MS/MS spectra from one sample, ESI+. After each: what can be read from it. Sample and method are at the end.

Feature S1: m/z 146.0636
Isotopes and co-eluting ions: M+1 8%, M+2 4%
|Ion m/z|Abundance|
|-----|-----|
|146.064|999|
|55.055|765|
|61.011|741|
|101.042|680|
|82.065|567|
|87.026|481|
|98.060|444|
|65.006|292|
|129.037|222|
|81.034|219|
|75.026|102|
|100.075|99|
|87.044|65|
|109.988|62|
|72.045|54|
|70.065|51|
Ion formula C6H12NOS+; adduct and structure open. Estimated probability 1.00. RT = 7.6 min CE 30.
Fragment ions: m/z 146.064 precursor; m/z 129.037 C6H9OS+ (NH3 lost); m/z 101.042 C5H9S+ (CH3NO lost); m/z 100.075 C5H10NO+ (CH2S lost); m/z 98.060 C5H8NO+ (CH4S lost); m/z 87.026 C4H7S+ (C2H5NO lost); m/z 82.065 C5H8N+ (CH4OS lost); m/z 81.034 C5H5O+ (CH7NS lost); m/z 75.026 C3H7S+ (C3H5NO lost); m/z 72.045 C3H6NO+ (C3H6S lost); m/z 70.065 C4H8N+ (C2H4OS lost); m/z 65.006 CH5OS+ (C5H7N lost); m/z 61.011 C2H5S+ (C4H7NO lost); m/z 55.055 C4H7+ (C2H5NOS lost)

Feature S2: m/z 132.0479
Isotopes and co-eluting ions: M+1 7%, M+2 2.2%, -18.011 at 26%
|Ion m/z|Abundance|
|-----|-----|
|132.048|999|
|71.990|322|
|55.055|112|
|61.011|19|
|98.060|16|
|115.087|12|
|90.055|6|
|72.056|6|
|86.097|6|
Ion formula C5H10NOS+; adduct and structure open. Class: Isothiocyanates. May be an in-source fragment. Estimated probability 1.00. RT = 7.6 min CE 30.
Fragment ions: m/z 132.048 precursor; m/z 98.060 C5H8NO+ (H2S lost); m/z 71.990 C2H2NS+ (C3H8O lost); m/z 61.011 C2H5S+ (C3H5NO lost); m/z 55.055 C4H7+ (CH3NOS lost)

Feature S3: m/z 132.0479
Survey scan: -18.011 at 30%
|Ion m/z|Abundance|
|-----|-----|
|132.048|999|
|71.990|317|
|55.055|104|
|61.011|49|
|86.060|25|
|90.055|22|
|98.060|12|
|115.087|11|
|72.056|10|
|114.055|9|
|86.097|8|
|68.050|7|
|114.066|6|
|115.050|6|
Ion formula C5H10NOS+; adduct and structure open. Class: Isothiocyanates. May be an in-source fragment. Estimated probability 1.00. RT = 7.7 min CE 30.
Fragment ions: m/z 132.048 precursor; m/z 86.060 C4H8NO+ (CH2S lost); m/z 71.990 C2H2NS+ (C3H8O lost); m/z 61.011 C2H5S+ (C3H5NO lost); m/z 55.055 C4H7+ (CH3NOS lost)

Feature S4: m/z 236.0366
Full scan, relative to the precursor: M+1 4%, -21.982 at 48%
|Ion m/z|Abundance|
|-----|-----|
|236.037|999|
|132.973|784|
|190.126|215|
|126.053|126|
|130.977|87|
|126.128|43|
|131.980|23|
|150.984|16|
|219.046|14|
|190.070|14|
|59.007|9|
Unassigned. RT = 7.7 min CE 30.

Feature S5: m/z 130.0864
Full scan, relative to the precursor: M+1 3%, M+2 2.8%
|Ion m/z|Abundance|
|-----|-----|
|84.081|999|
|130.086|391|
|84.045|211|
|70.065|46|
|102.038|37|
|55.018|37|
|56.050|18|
Likely formula C6H11NO2 ([M+H]+, ion C6H12NO2+). Class: Carboxylic acids and derivatives. Estimated probability 0.98. RT = 7.6 min CE 30.
Fragment ions: m/z 130.086 precursor; m/z 84.081 C5H10N+ (CH2O2 lost); m/z 84.045 C4H6NO+ (C2H6O lost); m/z 70.065 C4H8N+ (C2H4O2 lost)
Ranked candidates for C6H11NO2 [M+H]+: Pipecolic acid, O=C(O)C1CCCCN1 0.35; other 0.65

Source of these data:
Organism: Arabidopsis thaliana
Mass spectrometer: Thermo Q Exactive HF hybrid Orbitrap
This injection: material: plant tissue; method: HILIC amide, positive mode
Data set: Arabidopsis Nit1 knockout metabolomics
